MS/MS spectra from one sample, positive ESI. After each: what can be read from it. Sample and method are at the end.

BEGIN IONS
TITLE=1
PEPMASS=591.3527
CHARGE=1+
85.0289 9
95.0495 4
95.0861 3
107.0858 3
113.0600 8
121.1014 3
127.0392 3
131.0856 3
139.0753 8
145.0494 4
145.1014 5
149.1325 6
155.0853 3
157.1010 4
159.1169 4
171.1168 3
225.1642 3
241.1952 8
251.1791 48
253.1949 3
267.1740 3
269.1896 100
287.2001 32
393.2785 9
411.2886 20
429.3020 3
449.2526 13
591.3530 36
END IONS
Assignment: Ion C33H51O9+, likely [M+H]+ of C33H50O9; structure open. Class: Steroids and steroid derivatives. Confidence 0.90. RT 4.7 min.
Peaks: 85.0289 = C4H5O2+ | 95.0495 = C6H7O+ | 113.0600 = C6H9O2+ | 139.0753 = C8H11O2+ | 145.1014 = C11H13+ | 149.1325 = C11H17+ | 157.1010 = C12H13+ | 241.1952 = C18H25+ | 393.2785 = C27H37O2+ | 411.2886 = C27H39O3+ | 449.2526 = C25H37O7+ | 591.3530 = C33H51O9+ (precursor)
Candidates for C33H50O9 [M+H]+, with the chance of each: C=C(CCC1=C(C)C2C(CC3C4CC=C5CC(O)CC(O)C5(C)C4CCC32C)O1)COC1OC(CO)C(O)C(O)C1O 0.04 | C=C1CCC2(OC1)OC1CC3C4CC=C5CC(OC6OC(CO)C(O)C(O)C6O)CC(O)C5(C)C4CCC3(C)C1C2C (in silico) 0.04 | C=C1CCC2(OC1)OC1CC3C4CC=C5CC(OC6C(O)C(O)OC(CO)C6O)CC(O)C5(C)C4CCC3(C)C1C2C 0.03 | not listed 0.89

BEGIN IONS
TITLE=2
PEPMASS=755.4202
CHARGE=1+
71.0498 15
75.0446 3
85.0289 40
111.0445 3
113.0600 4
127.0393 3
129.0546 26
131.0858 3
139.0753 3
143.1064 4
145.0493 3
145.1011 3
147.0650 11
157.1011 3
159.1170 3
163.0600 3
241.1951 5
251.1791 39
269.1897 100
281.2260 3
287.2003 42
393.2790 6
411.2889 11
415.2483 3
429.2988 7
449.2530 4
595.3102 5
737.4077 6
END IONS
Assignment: Ion C39H63O14+, likely [M+H]+ of C39H62O14; structure open. Class: Steroids and steroid derivatives. Confidence 1.00. RT 5.0 min.
Peaks: 71.0498 = C4H7O+ | 85.0289 = C4H5O2+ | 113.0600 = C6H9O2+ | 143.1064 = C8H15O2+ | 147.0650 = C6H11O4+ | 241.1951 = C18H25+ | 393.2790 = C27H37O2+ | 411.2889 = C27H39O3+ | 429.2988 = C27H41O4+ | 595.3102 = C31H47O11+

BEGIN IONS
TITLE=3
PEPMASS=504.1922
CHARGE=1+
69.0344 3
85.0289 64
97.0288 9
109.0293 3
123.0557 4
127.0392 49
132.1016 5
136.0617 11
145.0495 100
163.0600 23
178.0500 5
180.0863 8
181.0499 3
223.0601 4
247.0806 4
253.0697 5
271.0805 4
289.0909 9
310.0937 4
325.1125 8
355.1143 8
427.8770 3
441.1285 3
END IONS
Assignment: Ion C18H34NO15+, likely [M+NH4]+ of C18H30O15; structure open. Class: Organooxygen compounds. Confidence 0.96. RT 2.3 min.
Peaks: 85.0289 = C4H5O2+ | 97.0288 = C5H5O2+ | 163.0600 = C6H11O5+ | 178.0500 = C9H8NO3+ | 180.0863 = C6H14NO5+ | 223.0601 = C11H11O5+ | 253.0697 = C12H13O6+ | 271.0805 = C12H15O7+ | 325.1125 = C12H21O10+

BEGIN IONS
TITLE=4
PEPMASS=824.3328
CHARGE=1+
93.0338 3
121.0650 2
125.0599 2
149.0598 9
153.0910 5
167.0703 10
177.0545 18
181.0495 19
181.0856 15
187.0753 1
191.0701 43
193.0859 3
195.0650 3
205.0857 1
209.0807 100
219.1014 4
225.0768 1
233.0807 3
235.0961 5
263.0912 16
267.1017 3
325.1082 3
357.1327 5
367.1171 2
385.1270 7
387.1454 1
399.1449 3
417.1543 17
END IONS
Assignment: Ion C39H54NO18+, likely [M+NH4]+ of C39H50O18; structure open. Class: Lignan glycosides. Confidence 0.98. RT 5.0 min.
Peaks: 149.0598 = C9H9O2+ | 153.0910 = C9H13O2+ | 167.0703 = C9H11O3+ | 177.0545 = C10H9O3+ | 181.0495 = C9H9O4+ | 181.0856 = C10H13O3+ | 191.0701 = C11H11O3+ | 209.0807 = C11H13O4+ | 235.0961 = C13H15O4+ | 263.0912 = C14H15O5+ | 357.1327 = C20H21O6+ | 417.1543 = C22H25O8+
Candidates for C39H50O18 [M+NH4]+, with the chance of each: COc1cc(C2OCC3C(c4cc(OC)c(OC(CO)C(O)c5cc(OC)c(OC6OC(CO)C(O)C(O)C6O)c(OC)c5)c(OC)c4)OCC23)cc(OC)c1O 0.09 | COc1cc(C(O)C(CO)Oc2c(OC)cc(C3OCC4C(c5cc(OC)c(OC6OC(CO)C(O)C(O)C6O)c(OC)c5)OCC34)cc2OC)cc(OC)c1O 0.07 | not listed 0.84

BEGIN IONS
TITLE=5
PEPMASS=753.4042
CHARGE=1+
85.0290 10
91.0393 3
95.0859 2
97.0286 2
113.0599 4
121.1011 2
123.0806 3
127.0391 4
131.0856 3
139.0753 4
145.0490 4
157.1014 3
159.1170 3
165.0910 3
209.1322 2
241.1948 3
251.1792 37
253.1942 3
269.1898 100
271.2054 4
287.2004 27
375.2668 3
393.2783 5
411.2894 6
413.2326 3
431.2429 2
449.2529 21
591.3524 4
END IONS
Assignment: Ion formula C39H61O14+; adduct and structure open. Class: Steroids and steroid derivatives. Confidence 1.00. RT 4.6 min.
Peaks: 85.0290 = C4H5O2+ | 139.0753 = C8H11O2+ | 393.2783 = C27H37O2+ | 411.2894 = C27H39O3+ | 449.2529 = C25H37O7+

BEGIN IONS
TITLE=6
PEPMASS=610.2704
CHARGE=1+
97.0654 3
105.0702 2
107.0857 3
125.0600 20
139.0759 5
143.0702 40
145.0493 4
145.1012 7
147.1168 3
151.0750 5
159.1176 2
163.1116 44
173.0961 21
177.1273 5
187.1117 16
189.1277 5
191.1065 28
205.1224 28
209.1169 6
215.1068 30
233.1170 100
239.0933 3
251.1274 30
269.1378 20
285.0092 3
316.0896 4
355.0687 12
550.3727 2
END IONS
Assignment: Ion C26H44NO15+, likely [M+NH4]+ of C26H40O15; structure open. Confidence 0.98. RT 4.2 min.
Peaks: 125.0600 = C7H9O2+ | 139.0759 = C8H11O2+ | 143.0702 = C7H11O3+ | 145.1012 = C11H13+ | 151.0750 = C9H11O2+ | 163.1116 = C11H15O+ | 173.0961 = C12H13O+ | 177.1273 = C12H17O+ | 187.1117 = C13H15O+ | 189.1277 = C13H17O+ | 191.1065 = C12H15O2+ | 205.1224 = C13H17O2+ | 209.1169 = C12H17O3+ | 215.1068 = C14H15O2+ | 233.1170 = C14H17O3+ | 251.1274 = C14H19O4+ | 269.1378 = C14H21O5+

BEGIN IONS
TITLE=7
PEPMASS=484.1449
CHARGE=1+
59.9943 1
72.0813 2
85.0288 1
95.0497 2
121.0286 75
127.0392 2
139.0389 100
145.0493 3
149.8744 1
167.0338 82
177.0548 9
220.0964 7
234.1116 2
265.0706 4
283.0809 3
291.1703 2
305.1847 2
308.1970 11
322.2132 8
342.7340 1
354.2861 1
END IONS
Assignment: Ion C21H26NO12+, likely [M+NH4]+ of C21H22O12; structure open. Confidence 0.98. RT 4.1 min.
Peaks: 121.0286 = C7H5O2+ | 139.0389 = C7H7O3+ | 167.0338 = C8H7O4+ | 177.0548 = C10H9O3+ | 220.0964 = C12H14NO3+

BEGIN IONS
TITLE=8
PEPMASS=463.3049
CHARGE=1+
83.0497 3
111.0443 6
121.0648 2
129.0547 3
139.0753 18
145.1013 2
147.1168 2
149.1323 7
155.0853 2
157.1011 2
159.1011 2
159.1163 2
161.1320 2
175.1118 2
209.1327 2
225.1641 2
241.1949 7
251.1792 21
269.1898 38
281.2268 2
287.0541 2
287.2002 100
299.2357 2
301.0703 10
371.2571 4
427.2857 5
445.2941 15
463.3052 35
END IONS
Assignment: Ion formula C27H43O6+; adduct and structure open. Confidence 1.00. RT 4.8 min.
Peaks: 111.0443 = C6H7O2+ | 139.0753 = C8H11O2+ | 149.1323 = C11H17+ | 241.1949 = C18H25+ | 427.2857 = C27H39O4+ | 445.2941 = C27H41O5+ | 463.3052 = C27H43O6+ (precursor)

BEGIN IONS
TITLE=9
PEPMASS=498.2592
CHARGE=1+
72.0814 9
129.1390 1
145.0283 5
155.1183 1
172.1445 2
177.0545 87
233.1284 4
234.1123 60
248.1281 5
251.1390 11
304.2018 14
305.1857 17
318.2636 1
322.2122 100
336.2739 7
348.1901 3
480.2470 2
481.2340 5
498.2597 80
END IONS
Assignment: Formula C27H35N3O6, ion [M+H]+. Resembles Di-feruloyl-spermidine (COc1cc(C=CC(=O)NCCCCNCCCNC(=O)C=Cc2ccc(O)c(OC)c2)ccc1O) but not peak for peak; possibly an isomer. (Benzenoids / Phenols). RT 4.4 min.
Peaks: 145.0283 = C9H5O2+ | 177.0545 = C10H9O3+ | 234.1123 = C13H16NO3+ | 305.1857 = C17H25N2O3+ | 322.2122 = C17H28N3O3+ | 498.2597 = C27H36N3O6+ (precursor)

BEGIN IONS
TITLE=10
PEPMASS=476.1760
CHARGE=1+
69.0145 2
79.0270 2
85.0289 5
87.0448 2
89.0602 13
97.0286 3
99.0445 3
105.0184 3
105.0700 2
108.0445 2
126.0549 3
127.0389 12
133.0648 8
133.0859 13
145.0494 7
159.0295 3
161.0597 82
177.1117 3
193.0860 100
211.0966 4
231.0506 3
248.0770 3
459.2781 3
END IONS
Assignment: Ion C20H30NO12+, likely [M+NH4]+ of C20H26O12; structure open. Class: Organooxygen compounds. Confidence 0.96. RT 3.9 min.
Peaks: 85.0289 = C4H5O2+ | 89.0602 = C4H9O2+ | 133.0648 = C9H9O+ | 133.0859 = C6H13O3+ | 161.0597 = C10H9O2+ | 193.0860 = C11H13O3+
Candidates for C20H26O12 [M+NH4]+, with the chance of each: COc1cc(C=CCO)cc(OC)c1OC1OC(COC(=O)CC(=O)O)C(O)C(O)C1O (in silico) 0.20 | not listed 0.80

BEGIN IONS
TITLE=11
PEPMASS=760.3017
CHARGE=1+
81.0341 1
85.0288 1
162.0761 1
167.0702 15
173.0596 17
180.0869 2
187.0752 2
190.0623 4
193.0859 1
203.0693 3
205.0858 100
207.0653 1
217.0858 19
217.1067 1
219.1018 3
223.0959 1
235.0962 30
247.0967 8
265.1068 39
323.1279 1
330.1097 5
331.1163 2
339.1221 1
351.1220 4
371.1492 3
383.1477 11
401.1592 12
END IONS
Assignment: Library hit: Eleutheroside E; C34H46O18; [M+NH4]+; COc1cc(C2OCC3C(c4cc(OC)c(OC5OC(CO)C(O)C(O)C5O)c(OC)c4)OCC23)cc(OC)c1OC1OC(CO)C(O)C(O)C1O. Regioisomers cannot be ruled out by MS2. Compound class: Lignans, neolignans and related compounds > Lignan glycosides. RT 4.0 min.
Peaks: 167.0702 = C9H11O3+ | 173.0596 = C11H9O2+ | 203.0693 = C12H11O3+ | 205.0858 = C12H13O3+ | 217.0858 = C13H13O3+ | 219.1018 = C13H15O3+ | 235.0962 = C13H15O4+ | 247.0967 = C14H15O4+ | 265.1068 = C14H17O5+ | 323.1279 = C20H19O4+ | 351.1220 = C21H19O5+ | 371.1492 = C21H23O6+ | 401.1592 = C22H25O7+

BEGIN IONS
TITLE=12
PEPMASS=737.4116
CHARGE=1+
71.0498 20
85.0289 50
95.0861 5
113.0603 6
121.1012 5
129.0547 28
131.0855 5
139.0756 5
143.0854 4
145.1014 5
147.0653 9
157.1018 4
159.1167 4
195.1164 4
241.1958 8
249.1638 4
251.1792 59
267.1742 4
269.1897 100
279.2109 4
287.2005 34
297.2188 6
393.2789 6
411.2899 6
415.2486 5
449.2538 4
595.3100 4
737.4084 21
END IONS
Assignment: Ion formula C39H61O13+; adduct and structure open. Class: Steroids and steroid derivatives. Confidence 0.99. RT 4.6 min.
Peaks: 71.0498 = C4H7O+ | 85.0289 = C4H5O2+ | 95.0861 = C7H11+ | 113.0603 = C6H9O2+ | 121.1012 = C9H13+ | 131.0855 = C10H11+ | 139.0756 = C8H11O2+ | 143.0854 = C11H11+ | 145.1014 = C11H13+ | 147.0653 = C6H11O4+ | 195.1164 = C15H15+ | 241.1958 = C18H25+ | 249.1638 = C19H21+ | 267.1742 = C19H23O+ | 393.2789 = C27H37O2+ | 411.2899 = C27H39O3+ | 415.2486 = C25H35O5+ | 595.3100 = C31H47O11+ | 737.4084 = C39H61O13+ (precursor)

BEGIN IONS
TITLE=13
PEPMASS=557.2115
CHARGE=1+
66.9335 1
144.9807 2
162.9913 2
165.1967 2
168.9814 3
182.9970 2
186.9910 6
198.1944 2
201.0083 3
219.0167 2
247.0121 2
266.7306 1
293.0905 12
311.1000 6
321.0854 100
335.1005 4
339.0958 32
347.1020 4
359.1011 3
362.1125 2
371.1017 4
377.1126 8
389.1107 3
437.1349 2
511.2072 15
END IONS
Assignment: No confident match or formula. RT 4.0 min.

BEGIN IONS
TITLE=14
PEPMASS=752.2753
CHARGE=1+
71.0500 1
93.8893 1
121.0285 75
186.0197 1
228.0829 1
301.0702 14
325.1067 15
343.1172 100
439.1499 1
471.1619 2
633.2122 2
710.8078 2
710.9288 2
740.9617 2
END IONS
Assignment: Unknown. RT 3.5 min.

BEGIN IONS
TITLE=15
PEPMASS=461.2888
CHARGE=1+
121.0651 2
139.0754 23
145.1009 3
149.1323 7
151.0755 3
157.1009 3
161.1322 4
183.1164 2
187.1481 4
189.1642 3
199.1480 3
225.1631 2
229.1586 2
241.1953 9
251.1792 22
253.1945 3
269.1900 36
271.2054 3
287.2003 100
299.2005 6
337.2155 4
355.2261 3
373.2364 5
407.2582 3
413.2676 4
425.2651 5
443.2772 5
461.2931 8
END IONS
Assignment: Ion formula C27H41O6+; adduct and structure open. Class: Steroids and steroid derivatives. Confidence 1.00. RT 4.5 min.
Peaks: 139.0754 = C8H11O2+ | 149.1323 = C11H17+ | 241.1953 = C18H25+ | 299.2005 = C20H27O2+ | 373.2364 = C23H33O4+ | 413.2676 = C26H37O4+ | 461.2931 = C27H41O6+ (precursor)

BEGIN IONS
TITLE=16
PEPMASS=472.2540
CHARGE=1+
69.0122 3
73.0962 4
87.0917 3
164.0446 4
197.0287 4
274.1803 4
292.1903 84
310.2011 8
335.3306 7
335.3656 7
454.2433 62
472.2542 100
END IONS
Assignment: Ion formula probably C23H38NO9+. Confidence 0.77. RT 2.3 min.
Peaks: 197.0287 = C5H9O8+ | 274.1803 = C17H24NO2+ | 292.1903 = C17H26NO3+ | 310.2011 = C17H28NO4+ | 454.2433 = C23H36NO8+ | 472.2542 = C23H38NO9+ (precursor)

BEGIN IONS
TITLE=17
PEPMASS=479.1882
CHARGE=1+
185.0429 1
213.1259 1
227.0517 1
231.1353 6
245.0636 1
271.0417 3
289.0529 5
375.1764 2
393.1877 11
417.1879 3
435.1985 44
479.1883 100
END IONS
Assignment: Ion C22H32NaO10+, likely [M+Na]+ of C22H32O10; structure open. Confidence 0.97. RT 5.0 min.
Peaks: 231.1353 = C13H20NaO2+ | 271.0417 = C9H12NaO8+ | 289.0529 = C9H14NaO9+ | 393.1877 = C19H30NaO7+ | 417.1879 = C21H30NaO7+ | 435.1985 = C21H32NaO8+ | 479.1883 = C22H32NaO10+ (precursor)
Candidates for C22H32O10 [M+Na]+, with the chance of each: CC1=CC(=O)CC(C)(C)C1C=CC(C)OC1OC(COC(=O)CC(=O)O)C(O)C(O)C1O (in silico) 0.16 | not listed 0.84

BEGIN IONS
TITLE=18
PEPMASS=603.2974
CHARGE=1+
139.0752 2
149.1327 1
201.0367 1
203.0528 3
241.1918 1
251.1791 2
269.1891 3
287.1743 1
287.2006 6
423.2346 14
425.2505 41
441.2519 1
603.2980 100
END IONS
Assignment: Ion C27H48NaO13+, likely [M+Na]+ of C27H48O13; structure open. Confidence 0.96. RT 4.5 min.
Peaks: 139.0752 = C8H11O2+ | 203.0528 = C6H12NaO6+ | 423.2346 = C21H36NaO7+ | 425.2505 = C21H38NaO7+ | 603.2980 = C27H48NaO13+ (precursor)
Candidates for C27H48O13 [M+Na]+, with the chance of each: C=CC(C)(CCC=C(C)CCC(OC1OC(CO)C(O)C(O)C1O)C(C)(C)O)OC1OC(CO)C(O)C(O)C1O (in silico) 0.13 | C=CC(C)(CCC=C(C)CCC(O)C(C)(C)OC1OC(CO)C(O)C(O)C1O)OC1OC(CO)C(O)C(O)C1O (in silico) 0.05 | not listed 0.82

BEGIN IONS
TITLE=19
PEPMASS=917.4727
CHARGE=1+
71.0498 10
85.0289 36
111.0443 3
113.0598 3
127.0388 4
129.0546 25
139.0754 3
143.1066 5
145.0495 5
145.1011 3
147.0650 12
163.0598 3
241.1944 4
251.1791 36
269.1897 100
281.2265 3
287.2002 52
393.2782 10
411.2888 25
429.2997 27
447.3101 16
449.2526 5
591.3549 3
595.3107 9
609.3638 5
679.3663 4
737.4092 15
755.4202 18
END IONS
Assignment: Ion C45H73O19+, likely [M+H]+ of C45H72O19; structure open. Class: Steroids and steroid derivatives. Confidence 0.92. RT 5.0 min.
Peaks: 71.0498 = C4H7O+ | 85.0289 = C4H5O2+ | 143.1066 = C8H15O2+ | 147.0650 = C6H11O4+ | 393.2782 = C27H37O2+ | 411.2888 = C27H39O3+ | 429.2997 = C27H41O4+ | 447.3101 = C27H43O5+ | 449.2526 = C25H37O7+ | 595.3107 = C31H47O11+ | 609.3638 = C33H53O10+ | 737.4092 = C39H61O13+ | 755.4202 = C39H63O14+

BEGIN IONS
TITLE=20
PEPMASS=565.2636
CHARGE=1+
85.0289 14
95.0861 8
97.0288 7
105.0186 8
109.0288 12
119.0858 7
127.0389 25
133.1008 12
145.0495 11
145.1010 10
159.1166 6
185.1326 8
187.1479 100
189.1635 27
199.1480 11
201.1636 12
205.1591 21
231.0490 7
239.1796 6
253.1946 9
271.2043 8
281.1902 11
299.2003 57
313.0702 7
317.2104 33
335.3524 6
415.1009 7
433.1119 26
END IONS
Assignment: Ion formula probably C29H41O11+. Confidence 0.78. RT 4.3 min.
Peaks: 85.0289 = C4H5O2+ | 95.0861 = C7H11+ | 97.0288 = C5H5O2+ | 105.0186 = C3H5O4+ | 109.0288 = C6H5O2+ | 119.0858 = C9H11+ | 133.1008 = C10H13+ | 145.1010 = C11H13+ | 159.1166 = C12H15+ | 185.1326 = C14H17+ | 187.1479 = C14H19+ | 189.1635 = C14H21+ | 199.1480 = C15H19+ | 201.1636 = C15H21+ | 205.1591 = C14H21O+ | 231.0490 = C9H11O7+ | 239.1796 = C18H23+ | 253.1946 = C19H25+ | 281.1902 = C20H25O+ | 299.2003 = C20H27O2+ | 317.2104 = C20H29O3+

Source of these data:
Species: Arisaema triphyllum
Acquired on: Orbitrap Fusion
Material: flower
Setting: botanical garden, adult live plants
Study: UM Matthaei botanical garden & Herbarium
